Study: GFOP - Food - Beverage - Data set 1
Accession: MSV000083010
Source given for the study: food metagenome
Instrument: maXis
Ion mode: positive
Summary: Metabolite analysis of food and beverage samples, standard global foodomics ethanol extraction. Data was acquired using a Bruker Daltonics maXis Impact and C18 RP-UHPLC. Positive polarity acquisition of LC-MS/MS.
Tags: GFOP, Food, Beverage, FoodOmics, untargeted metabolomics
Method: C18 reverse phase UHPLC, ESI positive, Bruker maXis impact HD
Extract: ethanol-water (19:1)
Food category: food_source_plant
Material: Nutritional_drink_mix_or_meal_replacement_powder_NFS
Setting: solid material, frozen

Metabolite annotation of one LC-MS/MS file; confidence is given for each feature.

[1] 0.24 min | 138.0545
65.0403 = 2, 67.0556 = 1, 78.0347 = 7 C5H4N+ (loss of C2H4O2), 79.0428 = 4, 80.0505 = 1, 92.0500 = 34 C6H6N+ (loss of CH2O2), 93.0570 = 9 C6H7N+•, 94.0657 = 40 C6H8N+ (loss of CO2), 95.0695 = 3, 96.0458 = 4, 110.0601 = 8 C6H8NO+ (loss of CO), 111.0294 = 1, 125.0475 = 6 C6H7NO2+•, 136.0393 = 4, 138.0547 = 100 C7H8NO2+ (precursor).
ID: Ion formula C7H8NO2+; adduct and structure open. Likely class: Pyridines and derivatives.

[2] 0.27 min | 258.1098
86.0974 = 22 C5H12N+, 97.0276 = 10, 98.9845 = 15 H4O4P+, 104.1072 = 46 C5H14NO+, 105.1122 = 2, 124.0395 = 17, 124.9992 = 100 C2H6O4P+, 126.0035 = 4, 166.0628 = 14 C5H13NO3P+ (loss of C3H8O3), 184.0722 = 57 C5H15NO4P+ (loss of C3H6O2), 185.0767 = 4, 258.1089 = 7 C8H21NO6P+ (precursor).
ID: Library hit: Glycero-3-phosphocholine; C8H20NO6P; [M+H]+; C[N+](C)(C)CCOP(=O)([O-])OCC(O)CO. Could also be LPE O-3:0 (CCCOCC(O)COP(=O)(O)OCCN).

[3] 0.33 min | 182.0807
91.0549 = 100 C7H7+ (loss of C2H5NO3), 92.0587 = 5, 94.0408 = 3, 95.0495 = 42 C6H7O+ (loss of C3H5NO2), 103.0543 = 5 C8H7+ (loss of CH5NO3), 105.0442 = 6, 107.0490 = 25 C7H7O+ (loss of C2H5NO2), 108.0519 = 4, 109.0652 = 4 C7H9O+ (loss of C2H3NO2), 117.0554 = 6 C5H9O3+ (loss of C4H3N), 118.0660 = 13 C8H8N+ (loss of CH2O2 + H2O), 119.0488 = 62 C8H7O+ (loss of CH5NO2), 120.0515 = 4, 123.0444 = 64 C7H7O2+ (loss of C2H5NO), 124.0497 = 3, 136.0752 = 93 C8H10NO+ (loss of CH2O2), 137.0796 = 10, 147.0456 = 10, 164.0733 = 5, 165.0767 = 7.
ID: Neutral formula C9H11NO3 ([M+H]+); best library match Tyrosine, SMILES c1cc(O)ccc1CC(N)C(=O)O. The isomer 3-Hydroxyphenylalanine (NC(Cc1cccc(O)c1)C(=O)O) fits about as well.

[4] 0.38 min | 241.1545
84.0800 = 7 C5H10N+, 114.0557 = 5 C5H8NO2+, 196.0971 = 13 C10H14NO3+ (loss of C2H7N), 241.1532 = 100 C12H21N2O3+ (precursor).
ID: C12H21N2O3+; most likely C12H20N2O3 as [M+H]+. No structure assigned.
Candidates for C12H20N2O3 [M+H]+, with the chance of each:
- CN(C)CC1CCCN1C(=O)C1CC1C(=O)O (0.12)
- something else (0.88)

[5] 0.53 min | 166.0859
79.0551 = 4 C6H7+ from *c1ccccc1, 91.0551 = 8 C7H7+ benzyl/tropylium, 93.0712 = 6, 103.0545 = 77 C8H7+ (loss of CH5NO2), 104.0578 = 8, 105.0451 = 2, 107.0488 = 2, 118.0652 = 2, 119.0716 = 3, 120.0806 = 100 C8H10N+ phenylalanine immonium, 121.0835 = 12.
ID: C9H11NO2, seen as [M+H]+. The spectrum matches Phenylalanine, NC(Cc1ccccc1)C(=O)O (MSI level 2).

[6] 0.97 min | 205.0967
91.0547 = 6 C7H7+, 115.0539 = 19 C9H7+ (loss of C2H6N2O2), 116.0568 = 4, 117.0586 = 16, 118.0649 = 100 C8H8N+ from *c1c[nH]c2ccccc12, 119.0686 = 8, 130.0643 = 22 C9H8N+ indolylmethyl (quinolinium), 131.0697 = 3, 132.0803 = 35 C9H10N+ from *Cc1c[nH]c2ccccc12, 133.0833 = 3, 142.0645 = 26 C10H8N+ (loss of CH5NO2), 143.0721 = 55 C10H9N+•, 144.0800 = 48 C10H10N+ (loss of CH3NO2), 145.0822 = 4, 146.0594 = 88 C9H8NO+ (loss of C2H5NO), 147.0624 = 7, 155.0604 = 4, 159.0901 = 17, 170.0592 = 20 C11H8NO+ (loss of H2O + NH3), 188.0705 = 16 C11H10NO2+ (loss of NH3).
ID: Putatively Tryptophan (C11H12N2O2, [M+H]+): NC(Cc1c[nH]c2ccccc12)C(=O)O

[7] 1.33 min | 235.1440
91.0543 = 6 C7H7+ benzyl/tropylium, 119.0489 = 34 C8H7O+ from *C=Cc1ccc(O)cc1, 120.0524 = 3, 147.0438 = 100 C9H7O2+ coumaroyl acylium, 148.0463 = 11.
ID: C13H18N2O2, seen as [M+H]+. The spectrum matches Coumaroyl putrescin, NCCCCNC(=O)C=Cc1ccc(O)cc1 (MSI level 2).

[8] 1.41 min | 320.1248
128.0489 = 5 C9H6N+, 130.0492 = 5 C5H8NO3+, 146.0595 = 100 C9H8NO+, 147.0638 = 10, 174.0540 = 14 C10H8NO2+, 191.0799 = 5.
ID: C15H18N3O5+; most likely C15H17N3O5 as [M+H]+. No structure assigned.
Candidates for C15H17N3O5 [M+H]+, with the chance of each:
- NC(=O)CCC(NC(=O)CC1C(=O)Nc2ccccc21)C(=O)O (in silico) (0.15)
- something else (0.85)

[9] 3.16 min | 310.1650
91.0544 = 2, 119.0482 = 7 C8H7O+, 147.0429 = 13, 157.0393 = 2, 164.0473 = 3, 175.0387 = 41, 176.0421 = 5, 179.0700 = 3 C10H11O3+ from *C=Cc1cc(OC)c(O)c(OC)c1, 207.0645 = 35 C11H11O4+ from *C(=O)C=Cc1cc(OC)c(O)c(OC)c1, 208.0346 = 2, 208.0686 = 4, 235.0627 = 4, 236.0701 = 3, 251.0912 = 100 C13H15O5+ from *CCOC(=O)C=Cc1cc(OC)c(O)c(OC)c1, 252.0944 = 16.
ID: Sinapine, C16H24NO5, [M]+, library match (level 2). SMILES COc1cc(C=CC(=O)OCC[N+](C)(C)C)cc(OC)c1O

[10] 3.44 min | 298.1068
117.0326 = 13 C8H5O+, 135.0437 = 26 C8H7O2+, 136.0749 = 5 C8H10NO+, 145.0276 = 19 C9H5O2+, 163.0383 = 100 C9H7O3+, 164.0417 = 7.
ID: Ion formula C17H16NO4+; adduct and structure open.

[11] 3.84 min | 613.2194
121.0644 = 20 C8H9O+, 164.0696 = 11 C9H10NO2+, 187.0390 = 32 C11H7O3+, 188.0456 = 3, 251.0720 = 3, 269.0815 = 16 C16H13O4+, 270.0836 = 4, 271.0945 = 2, 295.0598 = 100 C17H11O5+, 296.0619 = 16, 298.1080 = 14 C17H16NO4+, 350.1012 = 4, 430.1310 = 10, 431.1293 = 3, 432.1450 = 43 C25H22NO6+, 433.1451 = 10 C29H21O4+, 434.1588 = 20 C25H24NO6+, 435.1621 = 4, 458.1229 = 19 C26H20NO7+, 459.1242 = 6, 460.1387 = 47 C26H22NO7+, 461.1447 = 11.
ID: C34H33N2O9+; most likely C34H32N2O9 as [M+H]+. No structure assigned.
Candidates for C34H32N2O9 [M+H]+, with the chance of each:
- O=C(NCCc1ccc(O)cc1)C1=Cc2cc(O)c(O)cc2C(c2ccc(O)c(O)c2)C1C(=O)NCC(O)c1ccc(O)cc1 (in silico) (0.06)
- O=C(NCC(O)c1ccc(O)cc1)C1=Cc2cc(O)c(O)cc2C(c2ccc(O)c(O)c2)C1C(=O)NCCc1ccc(O)cc1 (in silico) (0.05)
- something else (0.89)

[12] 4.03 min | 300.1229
91.0548 = 4 C7H7+ benzyl/tropylium, 93.0705 = 5 C7H9+, 103.0546 = 10 C8H7+, 117.0334 = 9 C8H5O+, 121.0647 = 67 C8H9O+ from *CCc1ccc(O)cc1, 122.0683 = 5, 135.0437 = 27 C8H7O2+ from *C=Cc1ccc(O)c(O)c1, 145.0283 = 21 C9H5O2+, 146.0313 = 2, 163.0387 = 100 C9H7O3+ caffeoyl acylium, 164.0418 = 9.
ID: [M+H]+, C17H17NO4, O=C(C=Cc1ccc(O)c(O)c1)NCCc1ccc(O)cc1, n-trans-caffeoyltyramine [level 2]

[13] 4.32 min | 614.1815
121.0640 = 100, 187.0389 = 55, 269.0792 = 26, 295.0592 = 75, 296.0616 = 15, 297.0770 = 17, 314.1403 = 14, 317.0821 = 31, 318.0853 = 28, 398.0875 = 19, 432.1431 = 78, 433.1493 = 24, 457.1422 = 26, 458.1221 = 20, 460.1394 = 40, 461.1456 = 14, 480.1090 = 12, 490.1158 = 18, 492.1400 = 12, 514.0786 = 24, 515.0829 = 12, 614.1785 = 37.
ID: Unassigned.

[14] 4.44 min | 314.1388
91.0547 = 6 C7H7+ benzyl/tropylium, 93.0700 = 7 C7H9+, 103.0546 = 8 C8H7+, 117.0336 = 22 C8H5O+, 121.0647 = 85 C8H9O+ from *CCc1ccc(O)cc1, 122.0679 = 7, 134.0350 = 3, 145.0279 = 94 C9H5O2+, 146.0313 = 8, 149.0589 = 18 C9H9O2+ from *C=Cc1ccc(O)c(OC)c1, 177.0539 = 100 C10H9O3+ feruloyl acylium, 178.0574 = 11, 194.0788 = 3, 314.1369 = 4 C18H20NO4+ (precursor).
ID: Neutral formula C18H19NO4 ([M+H]+); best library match feruloyltyramine, SMILES COc1cc(C=CC(=O)NCCc2ccc(O)cc2)ccc1O.

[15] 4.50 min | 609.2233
121.0650 = 46 C8H9O+, 122.0684 = 4, 309.0747 = 2, 337.0339 = 3, 352.0811 = 29 C19H14NO6+, 353.0853 = 6, 446.1606 = 5 C26H24NO6+, 472.1392 = 100 C27H22NO7+, 473.1428 = 30, 474.1472 = 9.
ID: C35H33N2O8+; most likely C35H32N2O8 as [M+H]+. No structure assigned.
Candidates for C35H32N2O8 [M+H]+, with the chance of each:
- COc1cc2cc(C(=O)NCCc3ccc(O)cc3)c(C(=O)NCCc3ccc(O)cc3)c(-c3ccc(O)c(O)c3)c2cc1O (in silico) (0.14)
- COc1cc(-c2c(C(=O)NCCc3ccc(O)cc3)c(C(=O)NCCc3ccc(O)cc3)cc3cc(O)c(O)cc23)ccc1O (in silico) (0.04)
- something else (0.82)

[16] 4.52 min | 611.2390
121.0648 = 43 C8H9O+, 122.0676 = 5, 164.0705 = 7 C9H10NO2+, 187.0387 = 76 C11H7O3+, 188.0421 = 8, 251.0692 = 11 C16H11O3+, 268.0733 = 6, 277.0490 = 11 C17H9O4+, 283.0959 = 19 C17H15O4+, 284.0990 = 5, 309.0757 = 87 C18H13O5+, 310.0785 = 17, 350.1026 = 16 C20H16NO5+, 351.1035 = 5, 352.0813 = 4 C19H14NO6+, 446.1601 = 100 C26H24NO6+, 447.1634 = 28, 448.1642 = 6, 472.1401 = 10 C27H22NO7+, 473.1456 = 4, 474.1548 = 67 C27H24NO7+, 475.1594 = 22.
ID: C35H35N2O8+; most likely C35H34N2O8 as [M+H]+. No structure assigned.

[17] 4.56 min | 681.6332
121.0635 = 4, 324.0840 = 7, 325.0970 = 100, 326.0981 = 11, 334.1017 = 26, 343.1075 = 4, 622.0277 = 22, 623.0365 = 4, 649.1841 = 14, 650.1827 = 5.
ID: No confident match or formula.

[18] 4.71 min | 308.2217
122.0594 = 7 C7H8NO+, 123.0669 = 3, 136.0751 = 6 C8H10NO+, 178.1205 = 3, 179.1305 = 11 C11H17NO+•, 180.1336 = 2, 192.1366 = 4, 262.2179 = 12, 263.2189 = 2, 290.2108 = 81 C18H28NO2+ (loss of H2O), 291.2158 = 9, 308.2223 = 100 C18H30NO3+ (precursor).
ID: C18H30NO3+; most likely C18H29NO3 as [M+H]+. No structure assigned. Likely class: Pyridines and derivatives.

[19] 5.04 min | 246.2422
88.0786 = 6, 106.0866 = 11, 120.0779 = 3, 202.2178 = 4, 228.2311 = 19 C14H30NO+ (loss of H2O), 246.2427 = 100 C14H32NO2+ (precursor).
ID: Ion formula C14H32NO2+; adduct and structure open.

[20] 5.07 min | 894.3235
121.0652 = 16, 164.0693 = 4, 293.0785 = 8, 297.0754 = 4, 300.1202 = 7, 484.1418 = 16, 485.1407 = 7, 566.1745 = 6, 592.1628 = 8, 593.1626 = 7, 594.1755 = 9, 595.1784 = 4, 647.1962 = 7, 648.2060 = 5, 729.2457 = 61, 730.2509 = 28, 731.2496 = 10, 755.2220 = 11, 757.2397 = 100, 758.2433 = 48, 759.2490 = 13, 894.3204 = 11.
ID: No confident match or formula.

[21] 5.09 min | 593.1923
93.0720 = 3, 121.0647 = 58 C8H9O+, 122.0681 = 8, 135.0439 = 4, 163.0392 = 11 C9H7O3+, 164.0687 = 3, 187.0395 = 6 C11H7O3+, 297.0739 = 18, 300.1251 = 3, 308.0552 = 4 C17H10NO5+, 318.0415 = 6, 321.0439 = 3, 323.0542 = 3, 324.1239 = 6 C19H18NO4+, 336.0501 = 100 C18H10NO6+, 337.0538 = 20, 350.0665 = 5 C19H12NO6+, 434.1604 = 10 C25H24NO6+, 455.1251 = 6, 456.1089 = 25 C26H18NO7+, 457.1128 = 6, 593.1922 = 36 C34H29N2O8+ (precursor).
ID: C34H29N2O8+; most likely C34H28N2O8 as [M+H]+. No structure assigned.
Candidates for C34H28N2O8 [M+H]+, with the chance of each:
- O=C(NCCc1ccc(O)cc1)c1cc2ccc(O)c3c2c(c1C(=O)NCCc1ccc(O)cc1)-c1cc(O)c(O)cc1O3 (in silico) (0.11)
- O=C1C=CC(c2c(C(=O)NCCc3ccc(O)cc3)c(C(=O)NCCc3ccc(O)cc3)cc3cc(O)c(O)cc23)=CC1=O (in silico) (0.04)
- something else (0.85)

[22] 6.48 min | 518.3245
86.0966 = 5 C5H12N+, 104.1068 = 16 C5H14NO+, 125.0000 = 6 C2H6O4P+, 166.0607 = 2, 184.0734 = 100 C5H15NO4P+, 185.0760 = 6, 258.1065 = 3, 335.2543 = 3, 460.2127 = 2, 500.3127 = 5 C26H47NO6P+ (loss of H2O), 518.3228 = 21 C26H49NO7P+ (precursor).
ID: Level 3: LPC 18:3 | C26H48NO7P | [M+H]+.

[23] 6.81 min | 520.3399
86.0971 = 4, 104.1075 = 21 C5H14NO+, 124.9993 = 8 C2H6O4P+, 166.0623 = 2, 184.0731 = 100 C5H15NO4P+, 185.0761 = 6, 258.1098 = 3, 337.2739 = 3, 502.3306 = 4 C26H49NO6P+ (loss of H2O), 520.3398 = 20 C26H51NO7P+ (precursor).
ID: lysophosphatidylcholine; LPC 18:2; C26H50NO7P; [M+H]+. Double-bond position and branching are not determined.

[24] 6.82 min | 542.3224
86.0979 = 6, 104.1071 = 28 C5H14NO+, 146.9806 = 20, 184.0721 = 6, 337.2715 = 14 C19H38NaO3+, 483.2480 = 100 C23H41NaO7P+ (loss of C3H9N), 484.2510 = 23, 542.3217 = 15 C26H50NNaO7P+ (precursor).
ID: C26H50NNaO7P+; most likely C26H50NO7P as [M+Na]+. No structure assigned.

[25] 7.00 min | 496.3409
86.0974 = 4, 104.1076 = 20 C5H14NO+, 124.9998 = 7 C2H6O4P+, 184.0731 = 100 C5H15NO4P+, 185.0756 = 5, 258.1101 = 3, 313.2748 = 5 C19H37O3+, 478.3290 = 4 C24H49NO6P+ (loss of H2O), 496.3395 = 20 C24H51NO7P+ (precursor).
ID: lysophosphatidylcholine; LPC 16:0; C24H50NO7P; [M+H]+.
